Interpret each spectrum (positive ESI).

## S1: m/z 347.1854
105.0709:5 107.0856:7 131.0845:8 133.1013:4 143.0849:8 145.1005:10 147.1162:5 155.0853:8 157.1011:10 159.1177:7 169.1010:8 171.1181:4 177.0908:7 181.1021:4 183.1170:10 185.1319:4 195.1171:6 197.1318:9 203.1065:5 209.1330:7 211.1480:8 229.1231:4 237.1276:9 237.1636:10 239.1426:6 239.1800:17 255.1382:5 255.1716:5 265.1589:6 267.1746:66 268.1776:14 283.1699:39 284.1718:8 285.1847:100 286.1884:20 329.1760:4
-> Ion formula C20H27O5+; adduct and structure open. Confidence 1.00. Observed at 3.6 min.
Peak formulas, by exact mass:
329.1760 C20H25O4+ (loss of H2O)
285.1847 C19H25O2+ (loss of CH2O3)
283.1699 C19H23O2+ (loss of CH2O2 + H2O)
267.1746 C19H23O+ (loss of CH4O4)
265.1589 C19H21O+ (loss of CH6O4)
255.1382 C17H19O2+ (loss of C3H8O3)
239.1800 C18H23+ (loss of C2H4O5)
239.1426 C17H19O+ (loss of C3H8O4)
237.1636 C18H21+ (loss of C2H6O5)
237.1276 C17H17O+ (loss of C3H10O4)
229.1231 C15H17O2+ (loss of C5H10O3)
211.1480 C16H19+ (loss of C4H8O5)
209.1330 C16H17+ (loss of C4H10O5)
203.1065 C13H15O2+ (loss of C7H12O3)
197.1318 C15H17+ (loss of C5H10O5)
195.1171 C15H15+ (loss of C5H12O5)
185.1319 C14H17+ (loss of C6H10O5)
183.1170 C14H15+ (loss of C6H12O5)
181.1021 C14H13+ (loss of C6H14O5)
177.0908 C11H13O2+ (loss of C9H14O3)
169.1010 C13H13+ (loss of C7H14O5)
159.1177 C12H15+ (loss of C8H12O5)
157.1011 C12H13+ (loss of C8H14O5)
155.0853 C12H11+ (loss of C8H16O5)
147.1162 C11H15+
145.1005 C11H13+
143.0849 C11H11+
133.1013 C10H13+
107.0856 C8H11+

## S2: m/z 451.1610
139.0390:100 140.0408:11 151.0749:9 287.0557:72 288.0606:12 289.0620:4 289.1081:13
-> Likely formula C22H26O10 ([M+H]+, ion C22H27O10+). Likely class: Flavonoids. Confidence 0.92. Observed at 4.0 min.
Peak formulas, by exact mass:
289.1081 C16H17O5+ (loss of C6H10O5)
287.0557 C15H11O6+ (loss of C7H16O4)
151.0749 C9H11O2+
139.0390 C7H7O3+

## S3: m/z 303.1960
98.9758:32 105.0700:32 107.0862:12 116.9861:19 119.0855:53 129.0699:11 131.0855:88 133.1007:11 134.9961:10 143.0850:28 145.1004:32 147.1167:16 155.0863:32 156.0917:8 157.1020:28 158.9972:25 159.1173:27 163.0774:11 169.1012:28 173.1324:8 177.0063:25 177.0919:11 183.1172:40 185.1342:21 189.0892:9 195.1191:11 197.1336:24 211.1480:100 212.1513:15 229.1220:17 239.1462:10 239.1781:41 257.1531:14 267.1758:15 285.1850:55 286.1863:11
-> Ion formula C19H27O3+; adduct and structure open. Confidence 1.00. Observed at 3.8 min.
Peak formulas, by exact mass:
285.1850 C19H25O2+ (loss of H2O)
257.1531 C17H21O2+ (loss of C2H6O)
229.1220 C15H17O2+ (loss of C4H10O)
211.1480 C16H19+ (loss of C3H8O3)
183.1172 C14H15+ (loss of C5H12O3)
177.0919 C11H13O2+ (loss of C8H14O)
173.1324 C13H17+ (loss of C6H10O3)
169.1012 C13H13+ (loss of C6H14O3)
159.1173 C12H15+ (loss of C7H12O3)
157.1020 C12H13+ (loss of C7H14O3)
155.0863 C12H11+ (loss of C7H16O3)
147.1167 C11H15+ (loss of C8H12O3)
145.1004 C11H13+ (loss of C8H14O3)
143.0850 C11H11+ (loss of C8H16O3)
133.1007 C10H13+ (loss of C9H14O3)
131.0855 C10H11+ (loss of C9H16O3)
129.0699 C10H9+ (loss of C9H18O3)
119.0855 C9H11+ (loss of C10H16O3)
107.0862 C8H11+ (loss of C11H16O3)
105.0700 C8H9+ (loss of C11H18O3)

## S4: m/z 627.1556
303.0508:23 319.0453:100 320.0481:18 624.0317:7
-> Ion formula C27H31O17+; adduct and structure open. Likely class: Flavonoids. Confidence 1.00. Observed at 3.6 min.
Peak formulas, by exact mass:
319.0453 C15H11O8+
303.0508 C15H11O7+

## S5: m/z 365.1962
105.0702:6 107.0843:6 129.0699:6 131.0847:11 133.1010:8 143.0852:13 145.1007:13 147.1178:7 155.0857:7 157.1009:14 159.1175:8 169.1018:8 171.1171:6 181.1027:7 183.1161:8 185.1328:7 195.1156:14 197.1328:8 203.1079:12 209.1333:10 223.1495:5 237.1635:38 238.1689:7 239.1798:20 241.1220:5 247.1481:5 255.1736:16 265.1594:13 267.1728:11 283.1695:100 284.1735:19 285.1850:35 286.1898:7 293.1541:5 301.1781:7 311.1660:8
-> Likely formula C20H28O6 ([M+H]+, ion C20H29O6+). Confidence 0.98. Observed at 3.7 min.
Peak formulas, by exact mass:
293.1541 C20H21O2+ (loss of H8O4)
285.1850 C19H25O2+ (loss of CH4O4)
283.1695 C19H23O2+ (loss of CH6O4)
265.1594 C19H21O+ (loss of CH8O5)
255.1736 C18H23O+ (loss of C2H6O5)
247.1481 C19H19+ (loss of CH10O6)
239.1798 C18H23+ (loss of C2H6O6)
237.1635 C18H21+ (loss of C2H8O6)
197.1328 C15H17+ (loss of C5H12O6)
185.1328 C14H17+ (loss of C6H12O6)
183.1161 C14H15+ (loss of C6H14O6)
171.1171 C13H15+ (loss of C7H14O6)
169.1018 C13H13+ (loss of C7H16O6)
159.1175 C12H15+
157.1009 C12H13+
155.0857 C12H11+
147.1178 C11H15+
145.1007 C11H13+
143.0852 C11H11+
133.1010 C10H13+
131.0847 C10H11+
129.0699 C10H9+
105.0702 C8H9+

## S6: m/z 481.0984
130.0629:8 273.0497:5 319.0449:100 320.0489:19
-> Ion formula C21H21O13+; adduct and structure open. Likely class: Flavonoids. Confidence 1.00. Observed at 3.6 min.
Peak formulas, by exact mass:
319.0449 C15H11O8+ (loss of C6H10O5)
Structure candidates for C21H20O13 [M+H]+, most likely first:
Gossypin, O=c1c(O)c(-c2ccc(O)c(O)c2)oc2c(OC3OC(CO)C(O)C(O)C3O)c(O)cc(O)c12 (32%)
Quercetagitrin, O=c1c(O)c(-c2ccc(O)c(O)c2)oc2cc(OC3OC(CO)C(O)C(O)C3O)c(O)c(O)c12 (9%)
Myricetin-3-O-galactoside, O=c1c(OC2OC(CO)C(O)C(O)C2O)c(-c2cc(O)c(O)c(O)c2)oc2cc(O)cc(O)c12 (8%)
none of these (51%)

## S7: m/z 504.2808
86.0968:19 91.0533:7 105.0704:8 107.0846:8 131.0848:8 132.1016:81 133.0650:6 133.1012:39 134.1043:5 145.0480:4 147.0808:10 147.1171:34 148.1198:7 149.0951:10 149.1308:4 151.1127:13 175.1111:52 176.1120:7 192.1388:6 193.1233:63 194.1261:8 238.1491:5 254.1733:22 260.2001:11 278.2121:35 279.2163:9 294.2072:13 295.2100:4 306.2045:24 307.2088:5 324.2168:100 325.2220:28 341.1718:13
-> Likely formula C24H41NO10 ([M+H]+, ion C24H42NO10+). Confidence 0.94. Observed at 4.0 min.
Peak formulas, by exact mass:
324.2168 C18H30NO4+ (loss of C6H12O6)
294.2072 C17H28NO3+
278.2121 C17H28NO2+
260.2001 C17H26NO+
193.1233 C12H17O2+
192.1388 C12H18NO+
175.1111 C12H15O+
151.1127 C10H15O+
147.1171 C11H15+
147.0808 C10H11O+
133.1012 C10H13+
133.0650 C9H9O+
132.1016 C6H14NO2+
131.0848 C10H11+
107.0846 C8H11+
105.0704 C8H9+
91.0533 C7H7+
86.0968 C5H12N+
Structure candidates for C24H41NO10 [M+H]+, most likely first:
CCC(C)C(NC(=O)CC1CCC(O)C1CC=CCCOC1OC(CO)C(O)C(O)C1O)C(=O)O (23%)
none of these (77%)

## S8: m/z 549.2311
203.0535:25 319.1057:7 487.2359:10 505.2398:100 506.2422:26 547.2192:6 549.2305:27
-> Likely formula C26H38O11 ([M+Na]+, ion C26H38NaO11+). Confidence 0.95. Observed at 3.7 min.
Peak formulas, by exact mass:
549.2305 C26H38NaO11+ (precursor)
505.2398 C25H38NaO9+ (loss of CO2)
203.0535 C6H12NaO6+

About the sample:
Source given for the study: food metagenome
MS platform: maXis
Preparation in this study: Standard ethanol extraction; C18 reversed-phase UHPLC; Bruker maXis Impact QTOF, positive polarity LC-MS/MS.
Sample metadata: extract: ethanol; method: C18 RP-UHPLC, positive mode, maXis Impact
Title: GFOP - Food - Plate11 grain nut
